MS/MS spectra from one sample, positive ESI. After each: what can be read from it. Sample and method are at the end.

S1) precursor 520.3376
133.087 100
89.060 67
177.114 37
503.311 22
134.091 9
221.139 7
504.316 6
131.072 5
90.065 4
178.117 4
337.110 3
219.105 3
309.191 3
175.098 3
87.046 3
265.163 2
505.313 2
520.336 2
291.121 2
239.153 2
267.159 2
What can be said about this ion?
Level 3: C22H46O12 | [M+NH4]+ | undecaethylene glycol or isomer | C(COCCO)OCCOCCOCCOCCOCCOCCOCCOCCOCCO. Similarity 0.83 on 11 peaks. Elutes at 191 s.
Fragment ions: 520.336: C22H50NO12+ (precursor) | 503.311: C22H47O12+ | 221.139: C10H21O5+ | 177.114: C8H17O4+ | 175.098: C8H15O4+ | 133.087: C6H13O3+ | 89.060: C4H9O2+ | 87.046: C4H7O2+

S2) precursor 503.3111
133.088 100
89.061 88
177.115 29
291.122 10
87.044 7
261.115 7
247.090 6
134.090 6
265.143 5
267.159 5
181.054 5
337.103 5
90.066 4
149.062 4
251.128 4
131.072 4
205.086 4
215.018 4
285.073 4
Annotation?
[M+H]+, C22H46O12, OCCOCCOCCOCCOCCOCCOCCOCCOCCOCCOCCO, undecaethylene glycol [level 2] No standard was run, so an isomer is possible. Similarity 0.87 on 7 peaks. Co-elutes with S1, which gives this ion as a fragment: possibly formed in the source. Elutes at 192 s.
Fragment ions: 133.088: C6H13O3+ (piece *CCOCCOCCO) | 131.072: C6H11O3+ | 89.061: C4H9O2+ (piece *CCOCCO) | 87.044: C4H7O2+

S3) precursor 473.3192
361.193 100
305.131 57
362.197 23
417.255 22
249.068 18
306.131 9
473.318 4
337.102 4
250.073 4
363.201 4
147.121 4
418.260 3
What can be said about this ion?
Ion C29H46O3P+, likely [M+H]+ of C29H45O3P; structure open. Class: Benzene and substituted derivatives. Estimated probability 0.94. Elutes at 559 s.
Fragment ions: 473.318: C29H46O3P+ (precursor) | 417.255: C25H38O3P+ | 361.193: C21H30O3P+ | 305.131: C17H22O3P+
Structure candidates for C29H45O3P [M+H]+, most likely first: CC(C)(C)c1ccc(OP(C)(=O)Oc2ccc(C(C)(C)C)cc2C(C)(C)C)c(C(C)(C)C)c1: 0.25 | bis(2,4-ditert-butylphenyl) methyl phosphite, COP(Oc1ccc(C(C)(C)C)cc1C(C)(C)C)Oc1ccc(C(C)(C)C)cc1C(C)(C)C: 0.14 | Cc1cc(C(C)(C)C)c(OP(O)Oc2ccc(C(C)(C)C)cc2C(C)(C)C)c(C(C)(C)C)c1: 0.11 | other: 0.50

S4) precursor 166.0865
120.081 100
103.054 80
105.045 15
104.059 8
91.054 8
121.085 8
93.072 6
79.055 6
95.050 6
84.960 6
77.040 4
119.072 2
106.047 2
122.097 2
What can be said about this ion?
Putatively Phenylalanine (C9H11NO2, [M+H]+): NC(Cc1ccccc1)C(=O)O. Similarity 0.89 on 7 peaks. Elutes at 30 s.
Fragment ions: 120.081: C8H10N+ phenylalanine immonium | 103.054: C8H7+ | 95.050: C6H7O+ | 93.072: C7H9+ (piece *Cc1ccccc1) | 91.054: C7H7+ benzyl/tropylium | 79.055: C6H7+ (piece *c1ccccc1)

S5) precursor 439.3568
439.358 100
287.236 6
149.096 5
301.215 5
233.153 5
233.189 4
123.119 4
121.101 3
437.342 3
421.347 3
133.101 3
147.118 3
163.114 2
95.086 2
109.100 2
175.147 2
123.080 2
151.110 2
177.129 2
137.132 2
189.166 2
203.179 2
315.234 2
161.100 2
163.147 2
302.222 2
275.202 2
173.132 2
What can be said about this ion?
Ion C30H47O2+, likely [M+H]+ of C30H46O2; structure open. Estimated probability 0.98. Elutes at 547 s.
Fragment ions: 439.358: C30H47O2+ (precursor) | 421.347: C30H45O+ | 315.234: C21H31O2+ | 301.215: C20H29O2+ | 287.236: C20H31O+ | 275.202: C18H27O2+ | 233.189: C16H25O+ | 233.153: C15H21O2+ | 203.179: C15H23+ | 189.166: C14H21+ | 177.129: C12H17O+ | 175.147: C13H19+ | 173.132: C13H17+ | 163.147: C12H19+ | 163.114: C11H15O+ | 151.110: C10H15O+ | 149.096: C10H13O+ | 147.118: C11H15+ | 137.132: C10H17+ | 133.101: C10H13+ | 123.119: C9H15+ | 123.080: C8H11O+ | 121.101: C9H13+ | 109.100: C8H13+ | 95.086: C7H11+
Structure candidates for C30H46O2 [M+H]+, most likely first: Olean-12-ene-3,11-dione, CC1(C)CCC2(C)CCC3(C)C(=CC(=O)C4C5(C)CCC(=O)C(C)(C)C5CCC43C)C2C1: 0.06 | CC1(CO)CCC2(C)CCC3(C)C(=CC(=O)C4C5(C)CC=CC(C)(C)C5CCC43C)C2C1: 0.06 | CC1CCC2(C)CCC3(C)C(=CC(=O)C4C5(C)CCC(=O)C(C)(C)C5CCC43C)C2C1C: 0.05 | other: 0.83

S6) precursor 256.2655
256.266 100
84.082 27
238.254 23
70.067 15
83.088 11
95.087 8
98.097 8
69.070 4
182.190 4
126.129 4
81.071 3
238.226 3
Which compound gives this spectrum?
Ion C16H34NO+, likely [M+H]+ of C16H33NO; structure open. Estimated probability 0.97. Elutes at 525 s.
Fragment ions: 256.266: C16H34NO+ (precursor) | 238.254: C16H32N+ | 182.190: C12H24N+ | 126.129: C8H16N+ | 98.097: C6H12N+ | 95.087: C7H11+ | 84.082: C5H10N+ | 81.071: C6H9+ | 69.070: C5H9+

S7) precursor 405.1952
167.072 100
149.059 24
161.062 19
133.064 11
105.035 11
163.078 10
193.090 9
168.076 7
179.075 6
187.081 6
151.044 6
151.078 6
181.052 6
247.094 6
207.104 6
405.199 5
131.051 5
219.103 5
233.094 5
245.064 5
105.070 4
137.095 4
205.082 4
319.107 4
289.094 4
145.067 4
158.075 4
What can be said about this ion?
Composition C22H29O7+; not identified further. Estimated probability 0.98. Elutes at 208 s.
Fragment ions: 245.064: C10H13O7+ | 219.103: C13H15O3+ | 207.104: C12H15O3+ | 167.072: C9H11O3+ | 149.059: C9H9O2+ | 145.067: C10H9O+ | 137.095: C9H13O+ | 133.064: C9H9O+ | 131.051: C9H7O+ | 105.070: C8H9+ | 105.035: C7H5O+
Structure candidates, most likely first: COc1cc(CCC(=O)CC(O)CCc2cc(OC)c(O)c(OC)c2)ccc1O as [M+H]+: 0.09 | 5,5'-Dimethoxysecoisolariciresinol, COc1cc(CC(CO)C(CO)Cc2cc(OC)c(O)c(OC)c2)cc(OC)c1O as [M+H-H2O]+: 0.04 | COc1cc(CC(O)C(O)CC(O)CCc2cc(OC)c(O)c(OC)c2)ccc1O as [M+H-H2O]+: 0.04 | other: 0.83

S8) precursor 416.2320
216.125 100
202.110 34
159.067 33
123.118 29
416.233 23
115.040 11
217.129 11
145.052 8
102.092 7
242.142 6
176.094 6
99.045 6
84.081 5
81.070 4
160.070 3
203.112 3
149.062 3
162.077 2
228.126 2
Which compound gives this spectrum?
Ion C20H34NO8+, likely [M+H]+ of C20H33NO8; structure open. Estimated probability 0.98. Elutes at 177 s.
Fragment ions: 416.233: C20H34NO8+ (precursor) | 242.142: C12H20NO4+ | 216.125: C10H18NO4+ | 202.110: C9H16NO4+ | 159.067: C7H11O4+ | 145.052: C6H9O4+ | 123.118: C9H15+ | 115.040: C5H7O3+ | 102.092: C5H12NO+ | 99.045: C5H7O2+ | 84.081: C5H10N+
Structure candidates for C20H33NO8 [M+H]+, most likely first: COC(=O)CCC(=O)OCCN1C(C)(C)CC(OC(=O)CCC(=O)O)CC1(C)C (in silico): 0.17 | other: 0.83

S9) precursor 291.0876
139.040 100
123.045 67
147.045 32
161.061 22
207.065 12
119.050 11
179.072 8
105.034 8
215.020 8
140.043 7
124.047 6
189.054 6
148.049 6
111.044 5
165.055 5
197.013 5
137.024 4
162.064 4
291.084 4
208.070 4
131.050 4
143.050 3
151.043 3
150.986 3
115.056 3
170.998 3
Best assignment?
Putatively epicatechin (C15H14O6, [M+H]+): Oc1cc(O)c2c(c1)OC(c1ccc(O)c(O)c1)C(O)C2. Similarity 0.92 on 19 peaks. Elutes at 97 s.
Fragment ions: 291.084: C15H15O6+ (precursor) | 207.065: C11H11O4+ | 189.054: C11H9O3+ | 179.072: C10H11O3+ | 165.055: C9H9O3+ | 161.061: C10H9O2+ | 147.045: C9H7O2+ | 143.050: C10H7O+ | 139.040: C7H7O3+ | 137.024: C7H5O3+ | 131.050: C9H7O+ | 123.045: C7H7O2+ | 119.050: C8H7O+ | 115.056: C9H7+ | 111.044: C6H7O2+ (piece *c1ccc(O)c(O)c1)

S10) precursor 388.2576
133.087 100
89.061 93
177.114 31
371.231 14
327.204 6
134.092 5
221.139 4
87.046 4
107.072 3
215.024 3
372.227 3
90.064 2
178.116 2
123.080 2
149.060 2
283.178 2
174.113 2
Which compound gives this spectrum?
C16H34O9, seen as [M+NH4]+; assigned to Octaethylene glycol, OCCOCCOCCOCCOCCOCCOCCOCCO. Estimated probability 0.93. Elutes at 170 s.
Fragment ions: 371.231: C16H35O9+ | 327.204: C14H31O8+ (piece *OCCOCCOCCOCCOCCOCCOCCO) | 177.114: C8H17O4+ (piece *CCOCCOCCOCCO) | 133.087: C6H13O3+ (piece *CCOCCOCCO) | 89.061: C4H9O2+ (piece *CCOCCO)
Structure candidates for C16H34O9 [M+NH4]+, most likely first: Octaethylene glycol, OCCOCCOCCOCCOCCOCCOCCOCCO: 0.93 | other: 0.07

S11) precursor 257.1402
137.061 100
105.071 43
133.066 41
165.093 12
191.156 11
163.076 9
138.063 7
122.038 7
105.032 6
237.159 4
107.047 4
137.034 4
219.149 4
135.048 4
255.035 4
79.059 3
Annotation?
Ion C13H21O5+, likely [M+H]+ of C13H20O5; structure open. Estimated probability 0.95. Elutes at 155 s.
Fragment ions: 165.093: C10H13O2+ | 163.076: C10H11O2+ | 137.061: C8H9O2+ | 133.066: C9H9O+ | 105.071: C8H9+ | 105.032: C7H5O+
Structure candidates for C13H20O5 [M+H]+, most likely first: 2-[4-(3-Hydroxypropyl)-2-methoxyphenoxy]-1,3-propanediol, COc1cc(CCCO)ccc1OC(CO)CO: 0.22 | other: 0.78

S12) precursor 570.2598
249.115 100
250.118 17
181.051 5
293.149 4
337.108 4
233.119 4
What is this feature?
Composition C27H40NO12+; not identified further. Another ion of the same compound would help confirm this. Estimated probability 0.91. Elutes at 197 s.
Fragment ions: 181.051: C9H9O4+

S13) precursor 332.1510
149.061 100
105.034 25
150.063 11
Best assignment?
C18H18O5, seen as [M+NH4]+; assigned to Diethylene glycol dibenzoate, O=C(OCCOCCOC(=O)c1ccccc1)c1ccccc1. Estimated probability 0.97. Elutes at 70 s.
Fragment ions: 149.061: C9H9O2+ (piece *CCOC(=O)c1ccccc1) | 105.034: C7H5O+ benzoyl
Structure candidates for C18H18O5 [M+NH4]+, most likely first: Diethylene glycol dibenzoate, O=C(OCCOCCOC(=O)c1ccccc1)c1ccccc1: 0.97 | other: 0.03

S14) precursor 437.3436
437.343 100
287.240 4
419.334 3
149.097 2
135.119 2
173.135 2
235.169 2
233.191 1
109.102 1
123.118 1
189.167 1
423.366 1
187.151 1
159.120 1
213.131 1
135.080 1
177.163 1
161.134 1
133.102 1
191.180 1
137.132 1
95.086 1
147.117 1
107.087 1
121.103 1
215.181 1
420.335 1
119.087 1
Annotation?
Composition C30H45O2+; not identified further. Estimated probability 1.00. Elutes at 535 s.
Fragment ions: 437.343: C30H45O2+ (precursor) | 419.334: C30H43O+ | 287.240: C20H31O+ | 235.169: C15H23O2+ | 233.191: C16H25O+ | 215.181: C16H23+ | 191.180: C14H23+ | 177.163: C13H21+ | 173.135: C13H17+ | 161.134: C12H17+ | 149.097: C10H13O+ | 147.117: C11H15+ | 137.132: C10H17+ | 135.119: C10H15+ | 135.080: C9H11O+ | 133.102: C10H13+ | 123.118: C9H15+ | 121.103: C9H13+ | 119.087: C9H11+ | 109.102: C8H13+ | 107.087: C8H11+ | 95.086: C7H11+
Structure candidates for C30H44O2 [M+H]+, most likely first: CC1CCC2(C)CCC3(C)C(=CC(=O)C4C5(C)C=CC(=O)C(C)(C)C5CCC43C)C2C1C (in silico): 0.06 | CC1(C)CCC2(C)CCC3(C)C(=CC(=O)C4C5(C)C=CC(=O)C(C)(C)C5CCC43C)C2C1 (in silico): 0.05 | other: 0.89

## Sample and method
Species: Homo sapiens
MS platform: maXis
Preparation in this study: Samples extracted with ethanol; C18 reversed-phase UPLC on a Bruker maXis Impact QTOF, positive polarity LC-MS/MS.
Clinical group: healthy late preterm infant
Material: oral cavity swab
Method: C18 RP-UPLC maXis Impact positive mode
